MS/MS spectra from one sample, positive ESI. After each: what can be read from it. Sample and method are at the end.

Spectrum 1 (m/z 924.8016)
peak_list = [(91.0541,17,"C7H7+"),(93.0698,13,"C7H9+"),(95.0854,30,"C7H11+"),(105.0698,15,"C8H9+"),(109.1013,22,"C8H13+"),(119.0856,26,"C9H11+"),(121.1015,21,"C9H13+"),(131.0857,17,"C10H11+"),(133.1013,22,"C10H13+"),(135.1170,17,"C10H15+"),(203.1798,36,"C15H23+"),(265.2531,19,"C18H33O+"),(269.2269,17,"C20H29+"),(287.2379,12,"C20H31O+"),(337.2753,15,"C21H37O3+"),(339.2896,32,"C21H39O3+"),(341.3057,15,"C21H41O3+"),(577.5203,17,"C37H69O4+"),(603.5357,100,"C39H71O4+"),(625.5203,33,"C41H69O4+"),(627.5358,13,"C41H71O4+"),(651.5359,14,"C43H71O4+")]
Assignment: [M+NH4]+ of TG 56:6, C59H102O6 (rule-based lipid annotation). Sum composition; the individual chains are not resolved. RT = 27.7 min

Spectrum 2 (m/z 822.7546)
peak_list = [(95.0852,20,"C7H11+"),(97.1012,7,"C7H13+"),(98.0722,6),(108.1330,5),(109.1010,12,"C8H13+"),(116.9159,5),(121.9755,5),(168.0731,5),(190.8699,5),(193.1243,6),(205.7966,5),(211.2054,7,"C14H27O+"),(265.2506,7),(267.1740,5,"C19H23O+"),(432.1899,6),(523.4734,68,"C33H63O4+"),(549.4893,100,"C35H65O4+"),(551.5068,18),(577.5190,62,"C37H69O4+"),(637.0880,5),(645.8832,6),(715.5635,5)]
Assignment: Lipid: TG 48:1 (C51H96O6, [M+NH4]+). Sum composition; the individual chains are not resolved. RT = 27.7 min

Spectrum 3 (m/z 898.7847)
peak_list = [(93.0697,5,"C7H9+"),(95.0854,14,"C7H11+"),(97.1010,3),(107.0855,4),(109.1014,11,"C8H13+"),(119.0851,3),(121.1014,9,"C9H13+"),(123.1169,8,"C9H15+"),(133.1014,4),(135.1172,9,"C10H15+"),(137.1328,3),(149.1330,6,"C11H17+"),(161.1322,4,"C12H17+"),(175.1487,3),(245.2268,5,"C18H29+"),(247.2437,3),(263.2370,15,"C18H31O+"),(265.2524,10,"C18H33O+"),(337.2756,5,"C21H37O3+"),(339.2894,4),(599.5044,55,"C39H67O4+"),(601.5199,100,"C39H69O4+")]
Assignment: Lipid: TG 54:5 (C57H100O6, [M+NH4]+). Sum composition; the individual chains are not resolved. RT = 27.3 min

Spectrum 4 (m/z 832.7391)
peak_list = [(95.0854,42,"C7H11+"),(97.1011,13,"C7H13+"),(109.1013,36,"C8H13+"),(121.1014,29,"C9H13+"),(123.1171,22,"C9H15+"),(135.1172,27,"C10H15+"),(137.1328,13,"C10H17+"),(149.1330,13,"C11H17+"),(237.2217,12,"C16H29O+"),(261.2218,12,"C18H29O+"),(263.2376,15,"C18H31O+"),(311.2593,11,"C19H35O3+"),(533.4576,36,"C34H61O4+"),(535.4731,100,"C34H63O4+"),(537.4893,65,"C34H65O4+"),(547.4732,30,"C35H63O4+"),(559.4730,59,"C36H63O4+"),(561.4891,68,"C36H65O4+"),(573.4887,72,"C37H65O4+"),(575.5046,46,"C37H67O4+"),(587.5047,27,"C38H67O4+"),(601.5208,13,"C39H69O4+")]
Assignment: triacylglycerol; TG 49:3; C52H94O6; [M+NH4]+. RT = 27.1 min

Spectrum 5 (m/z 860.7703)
peak_list = [(95.0855,25,"C7H11+"),(97.1011,8,"C7H13+"),(109.1014,16,"C8H13+"),(111.1171,5,"C8H15+"),(121.1013,13,"C9H13+"),(123.1171,12,"C9H15+"),(135.1172,15,"C10H15+"),(137.1331,7,"C10H17+"),(149.1330,6,"C11H17+"),(163.1489,5,"C12H19+"),(225.2221,8,"C15H29O+"),(245.2276,5,"C18H29+"),(251.2378,7,"C17H31O+"),(263.2377,14,"C18H31O+"),(265.2529,13,"C18H33O+"),(561.4895,70,"C36H65O4+"),(563.5049,100,"C36H67O4+"),(573.4886,6,"C37H65O4+"),(575.5047,32,"C37H67O4+"),(587.5037,33,"C38H67O4+"),(589.5216,11,"C38H69O4+"),(601.5207,68,"C39H69O4+")]
Assignment: Level 3: TG 51:3 | C54H98O6 | [M+NH4]+. Sum composition; the individual chains are not resolved. RT = 27.5 min

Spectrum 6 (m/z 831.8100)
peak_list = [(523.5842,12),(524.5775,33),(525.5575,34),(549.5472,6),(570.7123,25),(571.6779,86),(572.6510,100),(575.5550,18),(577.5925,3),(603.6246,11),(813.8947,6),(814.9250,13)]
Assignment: Not annotated. RT = 27.7 min

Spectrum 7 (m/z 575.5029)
peak_list = [(93.0698,12,"C7H9+"),(95.0854,73,"C7H11+"),(97.1011,16,"C7H13+"),(107.0856,11,"C8H11+"),(109.1012,48,"C8H13+"),(119.0856,6,"C9H11+"),(121.1013,18,"C9H13+"),(123.1170,31,"C9H15+"),(133.1014,11,"C10H13+"),(135.1171,15,"C10H15+"),(137.1328,16,"C10H17+"),(147.1170,8,"C11H15+"),(149.1328,10,"C11H17+"),(151.1484,6,"C11H19+"),(161.1328,10,"C12H17+"),(163.1483,9,"C12H19+"),(175.1483,8,"C13H19+"),(239.2374,13,"C16H31O+"),(245.2270,9,"C18H29+"),(263.2375,27,"C18H31O+"),(313.2747,7,"C19H37O3+"),(575.5043,100,"C37H67O4+ precursor")]
Assignment: Ion formula C37H67O4+; adduct and structure open. Class: Glycerolipids. (p = 0.99). RT = 27.9 min

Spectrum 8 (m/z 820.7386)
peak_list = [(95.0853,9,"C7H11+"),(97.1011,6,"C7H13+"),(109.1011,12,"C8H13+"),(111.1164,4,"C8H15+"),(121.1013,7,"C9H13+"),(135.1169,8,"C10H15+"),(183.1730,5),(237.2226,5,"C16H29O+"),(247.2424,5,"C18H31+"),(265.2533,13,"C18H33O+"),(312.1058,4),(340.8838,4),(512.4755,4),(521.4571,100,"C33H61O4+"),(547.4734,22,"C35H63O4+"),(549.4884,41,"C35H65O4+"),(567.2719,3),(575.5037,21,"C37H67O4+"),(577.5229,7),(603.5363,26,"C39H71O4+"),(622.0047,3),(672.4507,4)]
Assignment: triacylglycerol; TG 48:2; C51H94O6; [M+NH4]+. Only the total of carbons and double bonds is known. RT = 27.2 min

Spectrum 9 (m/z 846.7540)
peak_list = [(95.0854,25,"C7H11+"),(97.1011,8,"C7H13+"),(107.0857,4,"C8H11+"),(109.1013,17,"C8H13+"),(111.1169,5,"C8H15+"),(121.1014,11,"C9H13+"),(123.1170,13,"C9H15+"),(135.1171,12,"C10H15+"),(137.1328,7,"C10H17+"),(149.1327,7,"C11H17+"),(211.2061,6,"C14H27O+"),(237.2216,8,"C16H29O+"),(239.2375,7,"C16H31O+"),(263.2375,14,"C18H31O+"),(265.2531,8,"C18H33O+"),(313.2743,4,"C19H37O3+"),(547.4738,53,"C35H63O4+"),(549.4886,100,"C35H65O4+"),(551.5038,5,"C35H67O4+"),(573.4886,59,"C37H65O4+"),(575.5045,49,"C37H67O4+"),(601.5201,45,"C39H69O4+")]
Assignment: Level 3: TG 50:3 | C53H96O6 | [M+NH4]+. Only the total of carbons and double bonds is known. RT = 27.3 min

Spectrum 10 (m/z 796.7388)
peak_list = [(95.0854,14,"C7H11+"),(97.1011,5,"C7H13+"),(109.1012,11,"C8H13+"),(111.1168,3),(123.1170,6,"C9H15+"),(137.1327,4),(211.2059,7,"C14H27O+"),(239.2373,11,"C16H31O+"),(313.2748,2),(495.4419,11,"C31H59O4+"),(523.4732,100,"C33H63O4+"),(551.5047,48,"C35H67O4+"),(579.5355,7,"C37H71O4+")]
Assignment: Lipid: TG 46:0 (C49H94O6, [M+NH4]+). Only the total of carbons and double bonds is known. RT = 27.7 min

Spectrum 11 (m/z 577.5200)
peak_list = [(93.0699,5,"C7H9+"),(95.0855,39,"C7H11+"),(97.1012,15,"C7H13+"),(107.0856,4,"C8H11+"),(109.1013,27,"C8H13+"),(111.1169,8,"C8H15+"),(121.1014,16,"C9H13+"),(123.1171,15,"C9H15+"),(125.1327,2,"C9H17+"),(135.1172,16,"C10H15+"),(137.1329,8,"C10H17+"),(149.1328,8,"C11H17+"),(151.1483,4,"C11H19+"),(163.1486,3,"C12H19+"),(165.1643,4,"C12H21+"),(221.2270,2,"C16H29+"),(239.2377,13,"C16H31O+"),(247.2427,8,"C18H31+"),(263.2378,2,"C18H31O+"),(264.2408,2),(265.2534,15,"C18H33O+"),(577.5197,100,"C37H69O4+ precursor")]
Assignment: Ion formula C37H69O4+; adduct and structure open. Class: Glycerolipids. (p = 1.00). RT = 27.9 min

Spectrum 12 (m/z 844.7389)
peak_list = [(93.0698,11,"C7H9+"),(95.0854,30,"C7H11+"),(97.1011,9,"C7H13+"),(107.0855,11,"C8H11+"),(109.1012,23,"C8H13+"),(121.1013,23,"C9H13+"),(123.1170,18,"C9H15+"),(135.1172,19,"C10H15+"),(149.1327,11,"C11H17+"),(163.1484,9,"C12H19+"),(211.2060,11,"C14H27O+"),(237.2218,9,"C16H29O+"),(261.2218,16,"C18H29O+"),(263.2374,15,"C18H31O+"),(545.4573,37,"C35H61O4+"),(547.4734,100,"C35H63O4+"),(549.4883,76,"C35H65O4+"),(571.4733,35,"C37H63O4+"),(573.4886,33,"C37H65O4+"),(575.5045,12,"C37H67O4+"),(599.5047,64,"C39H67O4+"),(601.5198,11,"C39H69O4+")]
Assignment: Level 3: TG 50:4 | C53H94O6 | [M+NH4]+. Only the total of carbons and double bonds is known. RT = 26.9 min

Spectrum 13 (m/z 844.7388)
peak_list = [(93.0698,18,"C7H9+"),(95.0855,46,"C7H11+"),(107.0856,17,"C8H11+"),(109.1013,35,"C8H13+"),(121.1014,33,"C9H13+"),(123.1171,22,"C9H15+"),(135.1171,28,"C10H15+"),(149.1329,17,"C11H17+"),(163.1485,18,"C12H19+"),(311.2589,17,"C19H35O3+"),(313.2747,34,"C19H37O3+"),(339.2903,16,"C21H39O3+"),(545.4578,40,"C35H61O4+"),(547.4742,46,"C35H63O4+"),(549.4887,100,"C35H65O4+"),(551.5048,29,"C35H67O4+"),(571.4738,81,"C37H63O4+"),(573.4889,44,"C37H65O4+"),(575.5043,35,"C37H67O4+"),(599.5046,28,"C39H67O4+"),(601.5202,18,"C39H69O4+"),(603.5358,20,"C39H71O4+")]
Assignment: [M+NH4]+ of TG 50:4, C53H94O6 (rule-based lipid annotation). Sum composition; the individual chains are not resolved. RT = 27.0 min

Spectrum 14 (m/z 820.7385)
peak_list = [(95.0854,27,"C7H11+"),(97.1011,7,"C7H13+"),(109.1012,19,"C8H13+"),(111.1169,5,"C8H15+"),(121.1012,8,"C9H13+"),(123.1170,14,"C9H15+"),(135.1170,6,"C10H15+"),(137.1327,7,"C10H17+"),(149.1328,4),(211.2060,13,"C14H27O+"),(239.2375,11,"C16H31O+"),(263.2375,12,"C18H31O+"),(285.2428,5,"C17H33O3+"),(313.2749,7,"C19H37O3+"),(519.4415,6,"C33H59O4+"),(521.4572,21,"C33H61O4+"),(523.4734,100,"C33H63O4+"),(547.4733,94,"C35H63O4+"),(549.4883,17,"C35H65O4+"),(575.5043,75,"C37H67O4+"),(577.5193,9,"C37H69O4+"),(603.5356,10,"C39H71O4+")]
Assignment: triacylglycerol; TG 48:2; C51H94O6; [M+NH4]+. Only the total of carbons and double bonds is known. RT = 27.3 min

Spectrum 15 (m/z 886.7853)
peak_list = [(93.0698,7,"C7H9+"),(95.0854,35,"C7H11+"),(97.1010,15,"C7H13+"),(107.0857,8,"C8H11+"),(109.1013,18,"C8H13+"),(121.1012,17,"C9H13+"),(123.1172,14,"C9H15+"),(135.1171,19,"C10H15+"),(137.1323,7,"C10H17+"),(149.1328,8,"C11H17+"),(163.1482,7,"C12H19+"),(251.2366,7,"C17H31O+"),(263.2381,12,"C18H31O+"),(265.2522,13,"C18H33O+"),(587.5043,75,"C38H67O4+"),(588.5094,13),(589.5206,100,"C38H69O4+"),(590.5227,16),(599.5045,26,"C39H67O4+"),(601.5200,65,"C39H69O4+"),(602.5266,8),(870.7570,16,"C55H100NO6+ (loss of CH4)")]
Assignment: Lipid: TG 53:4 (C56H100O6, [M+NH4]+). RT = 27.5 min

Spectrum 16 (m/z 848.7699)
peak_list = [(95.0854,14,"C7H11+"),(97.1011,5,"C7H13+"),(109.1013,10,"C8H13+"),(121.1014,4),(123.1170,7,"C9H15+"),(135.1172,4),(137.1328,4),(149.1327,2),(239.2377,11,"C16H31O+"),(245.2271,2),(263.2376,7,"C18H31O+"),(265.2526,3),(313.2746,5,"C19H37O3+"),(547.4731,2),(549.4891,18,"C35H65O4+"),(551.5049,55,"C35H67O4+"),(575.5044,100,"C37H67O4+"),(577.5194,11,"C37H69O4+"),(603.5353,6,"C39H71O4+")]
Assignment: Level 3: TG 50:2 | C53H98O6 | [M+NH4]+. RT = 27.8 min

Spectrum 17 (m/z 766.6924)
peak_list = [(95.0854,35,"C7H11+"),(97.1011,12,"C7H13+"),(109.1013,26,"C8H13+"),(121.1014,11,"C9H13+"),(123.1171,14,"C9H15+"),(135.1171,12,"C10H15+"),(137.1328,8,"C10H17+"),(155.1434,13,"C10H19O+"),(183.1748,9,"C12H23O+"),(211.2062,10,"C14H27O+"),(239.2377,11,"C16H31O+"),(265.2530,15,"C18H33O+"),(465.3952,19,"C29H53O4+"),(467.4103,100,"C29H55O4+"),(493.4266,95,"C31H57O4+"),(495.4421,29,"C31H59O4+"),(521.4577,51,"C33H61O4+"),(523.4738,14,"C33H63O4+"),(549.4887,40,"C35H65O4+"),(551.5044,12,"C35H67O4+"),(577.5204,43,"C37H69O4+"),(605.5516,10,"C39H73O4+")]
Assignment: Lipid: TG 44:1 (C47H88O6, [M+NH4]+). RT = 26.8 min

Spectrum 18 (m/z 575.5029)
peak_list = [(93.0699,15,"C7H9+"),(95.0855,75,"C7H11+"),(97.1012,23,"C7H13+"),(107.0856,14,"C8H11+"),(109.1013,53,"C8H13+"),(111.1169,9,"C8H15+"),(121.1015,33,"C9H13+"),(123.1171,34,"C9H15+"),(133.1015,9,"C10H13+"),(135.1172,33,"C10H15+"),(137.1329,18,"C10H17+"),(147.1174,8,"C11H15+"),(149.1329,16,"C11H17+"),(151.1486,8,"C11H19+"),(161.1328,8,"C12H17+"),(163.1485,10,"C12H19+"),(175.1486,8,"C13H19+"),(237.2220,9,"C16H29O+"),(239.2379,12,"C16H31O+"),(263.2377,21,"C18H31O+"),(265.2535,8,"C18H33O+"),(575.5045,100,"C37H67O4+ precursor")]
Assignment: Ion formula C37H67O4+; adduct and structure open. Class: Glycerolipids. (p = 0.99). RT = 27.3 min

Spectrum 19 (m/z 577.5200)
peak_list = [(93.0698,4,"C7H9+"),(95.0855,41,"C7H11+"),(96.0888,3),(97.1011,18,"C7H13+"),(107.0856,5,"C8H11+"),(109.1013,30,"C8H13+"),(110.1046,2),(111.1169,8,"C8H15+"),(121.1014,17,"C9H13+"),(123.1171,15,"C9H15+"),(125.1327,2,"C9H17+"),(135.1171,16,"C10H15+"),(137.1328,7,"C10H17+"),(149.1328,8,"C11H17+"),(151.1484,5,"C11H19+"),(163.1485,4,"C12H19+"),(165.1642,5,"C12H21+"),(221.2269,2,"C16H29+"),(239.2376,13,"C16H31O+"),(247.2426,9,"C18H31+"),(265.2532,18,"C18H33O+"),(577.5192,100,"C37H69O4+ precursor")]
Assignment: Ion formula C37H69O4+; adduct and structure open. Class: Glycerolipids. (p = 1.00). RT = 27.7 min

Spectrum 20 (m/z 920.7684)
peak_list = [(91.0541,47,"C7H7+"),(93.0698,52,"C7H9+"),(95.0854,95,"C7H11+"),(105.0699,38,"C8H9+"),(107.0856,46,"C8H11+"),(109.1013,55,"C8H13+"),(119.0857,47,"C9H11+"),(121.1013,67,"C9H13+"),(123.1170,38,"C9H15+"),(131.0858,43,"C10H11+"),(133.1014,49,"C10H13+"),(135.1171,51,"C10H15+"),(161.1329,37,"C12H17+"),(263.2375,41,"C18H31O+"),(337.2746,54,"C21H37O3+"),(573.4890,58,"C37H65O4+"),(599.5048,87,"C39H67O4+"),(600.5085,32),(623.5051,100,"C41H67O4+"),(624.5085,41),(625.5197,42,"C41H69O4+"),(649.5199,34,"C43H69O4+")]
Assignment: Lipid: TG 56:8 (C59H98O6, [M+NH4]+). Only the total of carbons and double bonds is known. RT = 26.7 min

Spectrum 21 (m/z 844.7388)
peak_list = [(93.0697,5,"C7H9+"),(95.0854,14,"C7H11+"),(97.1005,4,"C7H13+"),(109.1015,11,"C8H13+"),(121.1016,8,"C9H13+"),(123.1170,13,"C9H15+"),(135.1172,9,"C10H15+"),(137.1334,6,"C10H17+"),(211.2041,4),(237.2242,6),(245.2285,3),(263.2369,10,"C18H31O+"),(311.2604,4),(342.1067,3),(452.9252,3),(545.4597,13,"C35H61O4+"),(547.4734,100,"C35H63O4+"),(573.4893,31,"C37H65O4+"),(599.5060,26,"C39H67O4+"),(601.5222,11,"C39H69O4+"),(793.5187,3),(799.7352,3)]
Assignment: Level 3: TG 50:4 | C53H94O6 | [M+NH4]+. Sum composition; the individual chains are not resolved. RT = 26.7 min

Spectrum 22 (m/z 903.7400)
peak_list = [(95.0855,1,"C7H11+"),(107.0854,1),(109.1013,1,"C8H13+"),(121.1015,1,"C9H13+"),(123.1172,1),(133.1011,1),(135.1171,1,"C10H15+"),(263.2369,1,"C18H31O+"),(265.2540,1,"C18H33O+"),(303.2313,1,"C20H31O2+"),(599.5048,10,"C39H67O4+"),(601.5197,13),(603.5344,1),(621.4867,13),(623.5025,17),(625.5190,2),(646.4965,1),(903.7430,100,"C57H100NaO6+ precursor")]
Assignment: Ion C57H100NaO6+, likely [M+Na]+ of C57H100O6; structure open. Class: Glycerolipids. (p = 0.98). RT = 27.4 min

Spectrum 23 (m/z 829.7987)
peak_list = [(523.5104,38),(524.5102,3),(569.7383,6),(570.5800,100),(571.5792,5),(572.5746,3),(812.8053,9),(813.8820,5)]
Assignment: Unknown. RT = 27.6 min

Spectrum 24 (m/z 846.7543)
peak_list = [(93.0699,9,"C7H9+"),(95.0855,22,"C7H11+"),(97.1012,7,"C7H13+"),(107.0856,8,"C8H11+"),(109.1013,17,"C8H13+"),(121.1014,14,"C9H13+"),(123.1171,12,"C9H15+"),(135.1172,11,"C10H15+"),(137.1329,6,"C10H17+"),(149.1330,6,"C11H17+"),(163.1485,9,"C12H19+"),(239.2377,17,"C16H31O+"),(243.2112,8,"C18H27+"),(261.2220,13,"C18H29O+"),(313.2746,25,"C19H37O3+"),(547.4739,14,"C35H63O4+"),(549.4891,22,"C35H65O4+"),(551.5052,82,"C35H67O4+"),(573.4889,100,"C37H65O4+"),(575.5051,18,"C37H67O4+"),(577.5218,7,"C37H69O4+"),(601.5206,7,"C39H69O4+")]
Assignment: Lipid: TG 50:3 (C53H96O6, [M+NH4]+). Sum composition; the individual chains are not resolved. RT = 27.5 min

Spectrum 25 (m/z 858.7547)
peak_list = [(95.0854,18,"C7H11+"),(107.0852,4),(109.1012,16,"C8H13+"),(121.1011,7,"C9H13+"),(123.1170,11,"C9H15+"),(135.1168,7,"C10H15+"),(137.1331,5,"C10H17+"),(149.1335,4,"C11H17+"),(163.1474,3),(175.1474,3),(225.2206,5,"C15H29O+"),(245.2276,3),(263.2375,14,"C18H31O+"),(337.2721,3),(559.4740,4,"C36H63O4+"),(561.4890,100,"C36H65O4+"),(563.5034,4),(573.4883,4,"C37H65O4+"),(587.5056,6,"C38H67O4+"),(599.5044,46,"C39H67O4+"),(601.5211,3),(858.7512,7,"C54H100NO6+ precursor")]
Assignment: triacylglycerol; TG 51:4; C54H96O6; [M+NH4]+. Sum composition; the individual chains are not resolved. RT = 27.0 min

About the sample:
Mass spectrometer: LTQ Velos ETD
Run type: pooled QC
Method: LC-MS/MS lipidomics positive mode
Project: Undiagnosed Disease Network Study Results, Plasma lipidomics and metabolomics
